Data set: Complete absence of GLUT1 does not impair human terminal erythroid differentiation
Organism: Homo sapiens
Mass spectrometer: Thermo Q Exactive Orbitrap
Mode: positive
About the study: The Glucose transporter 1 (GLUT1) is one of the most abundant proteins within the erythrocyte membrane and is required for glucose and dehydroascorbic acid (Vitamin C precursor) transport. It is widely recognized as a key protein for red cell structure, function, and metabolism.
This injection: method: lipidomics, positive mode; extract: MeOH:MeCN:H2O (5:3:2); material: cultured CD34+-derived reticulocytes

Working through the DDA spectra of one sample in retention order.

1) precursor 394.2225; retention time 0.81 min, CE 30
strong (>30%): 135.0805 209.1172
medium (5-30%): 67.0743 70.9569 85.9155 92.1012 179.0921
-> [M+NH4]+ of C21H28O6: Bisphenol A bis(2,3-dihydroxypropyl) ether, CC(C)(c1ccc(OCC(O)CO)cc1)c1ccc(OCC(O)CO)cc1. Class: Benzene and substituted derivatives.
Annotated peaks: 209.1172 C12H17O3+ (*C(C)(C)c1ccc(OCC(O)CO)cc1); 179.0921 C7H15O5+; 135.0805 C9H11O+
Possible structures for C21H28O6 [M+NH4]+ (probability): Bisphenol A bis(2,3-dihydroxypropyl) ether, CC(C)(c1ccc(OCC(O)CO)cc1)c1ccc(OCC(O)CO)cc1 (91%); none of these (9%)

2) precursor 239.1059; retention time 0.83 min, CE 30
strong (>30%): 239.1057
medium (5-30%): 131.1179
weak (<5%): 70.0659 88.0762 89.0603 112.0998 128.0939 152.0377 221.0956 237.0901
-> Tentative: 4-(2-Hydroxyethyl)-1-piperazineethanesulfonic acid (C8H18N2O4S, [M+H]+), O=S(=O)([O-])CCN1CC[NH+](CCO)CC1, or a close isomer. Class: Organoheterocyclic compounds > Diazinanes.
Annotated peaks: 239.1057 precursor; 221.0956 C8H17N2O3S+; 152.0377 C4H10NO3S+; 131.1179 C6H15N2O+; 88.0762 C4H10NO+; 70.0659 C4H8N+

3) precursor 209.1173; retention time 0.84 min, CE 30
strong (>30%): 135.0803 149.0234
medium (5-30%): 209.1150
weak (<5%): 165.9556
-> Ion formula C12H17O3+; adduct and structure open. Possibly formed in the source.
Annotated peaks: 135.0803 C9H11O+

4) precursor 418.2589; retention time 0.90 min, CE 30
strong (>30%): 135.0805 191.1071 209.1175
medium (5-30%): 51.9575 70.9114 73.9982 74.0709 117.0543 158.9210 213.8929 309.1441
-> Ion C24H36NO5+, likely [M+NH4]+ of C24H32O5; structure open. Class: Benzene and substituted derivatives.
Annotated peaks: 209.1175 C12H17O3+; 191.1071 C12H15O2+; 135.0805 C9H11O+; 117.0543 C5H9O3+
Possible structures for C24H32O5 [M+NH4]+ (probability): CCCOCC(O)COc1ccc(C(C)(C)c2ccc(OCC3CO3)cc2)cc1 (27%); CC(C)OCC(O)COc1ccc(C(C)(C)c2ccc(OCC3CO3)cc2)cc1 (in silico) (16%); none of these (57%)

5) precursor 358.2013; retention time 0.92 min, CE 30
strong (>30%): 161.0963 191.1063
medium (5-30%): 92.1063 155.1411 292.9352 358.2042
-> Ion formula C21H28NO4+; adduct and structure open. Class: Benzene and substituted derivatives.
Annotated peaks: 358.2042 precursor; 191.1063 C12H15O2+; 161.0963 C11H13O+

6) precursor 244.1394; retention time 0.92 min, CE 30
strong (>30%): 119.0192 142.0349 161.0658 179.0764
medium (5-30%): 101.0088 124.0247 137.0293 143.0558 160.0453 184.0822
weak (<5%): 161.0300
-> Not annotated.

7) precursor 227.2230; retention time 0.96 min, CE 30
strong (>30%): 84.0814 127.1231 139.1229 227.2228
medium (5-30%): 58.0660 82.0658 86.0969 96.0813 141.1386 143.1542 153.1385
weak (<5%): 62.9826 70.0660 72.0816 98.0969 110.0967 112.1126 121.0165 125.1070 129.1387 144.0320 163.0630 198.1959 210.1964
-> Ion C12H27N4+, likely [M+H]+ of C12H26N4; structure open.
Annotated peaks: 227.2228 precursor; 153.1385 C9H17N2+; 143.1542 C8H19N2+; 141.1386 C8H17N2+; 139.1229 C8H15N2+; 127.1231 C7H15N2+; 96.0813 C6H10N+; 86.0969 C5H12N+; 84.0814 C5H10N+; 82.0658 C5H8N+; 58.0660 C3H8N+
Possible structures for C12H26N4 [M+H]+ (probability): 1,5,9,13-tetrazacyclohexadec-13-ene, C1=NCCCNCCCNCCCNCC1 (28%); 2-[4-(1,3-diazinan-2-yl)butyl]-1,3-diazinane, C1CNC(CCCCC2NCCCN2)NC1 (6%); 1,4,8,11-tetrazabicyclo[6.6.2]hexadecane, C1CNCCN2CCCNCCN(C1)CC2 (5%); 1-[4-(1,3-diazinan-2-yl)butyl]-1,3-diazinane, C1CNC(CCCCN2CCCNC2)NC1 (3%); none of these (58%)

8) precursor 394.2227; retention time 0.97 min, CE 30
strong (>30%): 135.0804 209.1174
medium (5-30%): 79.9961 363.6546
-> [M+NH4]+ of C21H28O6: Bisphenol A bis(2,3-dihydroxypropyl) ether, CC(C)(c1ccc(OCC(O)CO)cc1)c1ccc(OCC(O)CO)cc1. Class: Benzene and substituted derivatives.
Annotated peaks: 209.1174 C12H17O3+ (*C(C)(C)c1ccc(OCC(O)CO)cc1); 135.0804 C9H11O+
Possible structures for C21H28O6 [M+NH4]+ (probability): Bisphenol A bis(2,3-dihydroxypropyl) ether, CC(C)(c1ccc(OCC(O)CO)cc1)c1ccc(OCC(O)CO)cc1 (90%); none of these (10%)

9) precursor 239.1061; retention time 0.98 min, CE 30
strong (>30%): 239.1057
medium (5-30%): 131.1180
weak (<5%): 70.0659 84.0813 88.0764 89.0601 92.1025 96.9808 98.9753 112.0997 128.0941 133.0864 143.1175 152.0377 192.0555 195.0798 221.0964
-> Formula C8H18N2O4S, ion [M+H]+. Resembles 4-(2-Hydroxyethyl)-1-piperazineethanesulfonic acid (O=S(=O)([O-])CCN1CC[NH+](CCO)CC1) but not peak for peak; possibly an isomer.
Annotated peaks: 239.1057 precursor; 221.0964 C8H17N2O3S+; 195.0798 C6H15N2O3S+; 152.0377 C4H10NO3S+; 143.1175 C7H15N2O+; 131.1180 C6H15N2O+; 88.0764 C4H10NO+; 84.0813 C5H10N+; 70.0659 C4H8N+

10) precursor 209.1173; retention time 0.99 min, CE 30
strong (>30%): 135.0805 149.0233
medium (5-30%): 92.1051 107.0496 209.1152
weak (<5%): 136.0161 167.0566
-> Ion formula C12H17O3+; adduct and structure open. Possibly formed in the source.
Annotated peaks: 135.0805 C9H11O+; 107.0496 C7H7O+

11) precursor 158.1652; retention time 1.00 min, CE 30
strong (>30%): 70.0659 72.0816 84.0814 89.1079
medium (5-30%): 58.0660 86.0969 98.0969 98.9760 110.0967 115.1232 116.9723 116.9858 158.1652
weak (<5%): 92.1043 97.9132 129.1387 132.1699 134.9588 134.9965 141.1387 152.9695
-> Ion C8H20N3+, likely [M+H]+ of C8H19N3; structure open.
Annotated peaks: 158.1652 precursor; 115.1232 C6H15N2+; 98.0969 C6H12N+; 89.1079 C4H13N2+; 86.0969 C5H12N+; 84.0814 C5H10N+; 72.0816 C4H10N+; 70.0659 C4H8N+; 58.0660 C3H8N+
Possible structures for C8H19N3 [M+H]+ (probability): NCC=CCNCCCCN (in silico) (15%); CNCCCNCC=CCN (in silico) (3%); none of these (82%)

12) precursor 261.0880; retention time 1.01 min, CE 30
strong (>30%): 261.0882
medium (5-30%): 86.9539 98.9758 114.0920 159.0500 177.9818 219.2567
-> [M+Na]+ of C8H18N2O4S: 4-(2-Hydroxyethyl)-1-piperazineethanesulfonic acid, O=S(=O)(O)CCN1CCN(CCO)CC1. Class: Diazinanes. Another ion of the same compound would help confirm this.
Annotated peaks: 261.0882 precursor; 114.0920 C6H12NO+; 98.9758 H3O4S+

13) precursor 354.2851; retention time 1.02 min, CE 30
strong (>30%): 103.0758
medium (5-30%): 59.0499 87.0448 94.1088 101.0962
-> Ion C17H40NO6+, likely [M+NH4]+ of C17H36O6; structure open. Class: Organooxygen compounds.
Annotated peaks: 103.0758 C5H11O2+; 101.0962 C6H13O+; 87.0448 C4H7O2+; 59.0499 C3H7O+
Possible structures for C17H36O6 [M+NH4]+ (probability): CCCCOCCOCCOCOCCOCCOCCCC (27%); none of these (73%)

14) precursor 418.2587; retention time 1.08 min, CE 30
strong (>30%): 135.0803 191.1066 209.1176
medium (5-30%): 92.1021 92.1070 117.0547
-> Ion C24H36NO5+, likely [M+NH4]+ of C24H32O5; structure open. Class: Benzene and substituted derivatives.
Annotated peaks: 209.1176 C12H17O3+; 191.1066 C12H15O2+; 135.0803 C9H11O+; 117.0547 C5H9O3+
Possible structures for C24H32O5 [M+NH4]+ (probability): CCCOCC(O)COc1ccc(C(C)(C)c2ccc(OCC3CO3)cc2)cc1 (27%); CC(C)OCC(O)COc1ccc(C(C)(C)c2ccc(OCC3CO3)cc2)cc1 (in silico) (16%); none of these (57%)

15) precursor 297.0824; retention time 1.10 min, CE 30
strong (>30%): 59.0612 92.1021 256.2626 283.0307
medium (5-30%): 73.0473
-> No annotation.

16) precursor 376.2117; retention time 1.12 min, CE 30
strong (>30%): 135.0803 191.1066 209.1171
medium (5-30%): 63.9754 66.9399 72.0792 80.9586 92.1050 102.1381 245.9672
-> Ion formula C21H30NO5+; adduct and structure open. Another ion of the same compound would help confirm this.
Annotated peaks: 209.1171 C12H17O3+; 191.1066 C12H15O2+; 135.0803 C9H11O+

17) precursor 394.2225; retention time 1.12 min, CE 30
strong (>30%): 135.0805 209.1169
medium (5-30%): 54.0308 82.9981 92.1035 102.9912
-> [M+NH4]+ of C21H28O6: Bisphenol A bis(2,3-dihydroxypropyl) ether, CC(C)(c1ccc(OCC(O)CO)cc1)c1ccc(OCC(O)CO)cc1. Class: Benzene and substituted derivatives.
Annotated peaks: 209.1169 C12H17O3+ (*C(C)(C)c1ccc(OCC(O)CO)cc1); 135.0805 C9H11O+; 82.9981 H3O5+
Possible structures for C21H28O6 [M+NH4]+ (probability): Bisphenol A bis(2,3-dihydroxypropyl) ether, CC(C)(c1ccc(OCC(O)CO)cc1)c1ccc(OCC(O)CO)cc1 (93%); none of these (7%)

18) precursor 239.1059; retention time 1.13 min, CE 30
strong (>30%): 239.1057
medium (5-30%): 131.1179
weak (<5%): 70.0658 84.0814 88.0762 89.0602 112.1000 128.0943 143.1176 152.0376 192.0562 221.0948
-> Putatively 4-(2-Hydroxyethyl)-1-piperazineethanesulfonic acid (C8H18N2O4S, [M+H]+): O=S(=O)([O-])CCN1CC[NH+](CCO)CC1. (Organoheterocyclic compounds / Diazinanes).
Annotated peaks: 239.1057 precursor; 152.0376 C4H10NO3S+; 143.1176 C7H15N2O+; 131.1179 C6H15N2O+; 88.0762 C4H10NO+; 84.0814 C5H10N+; 70.0658 C4H8N+
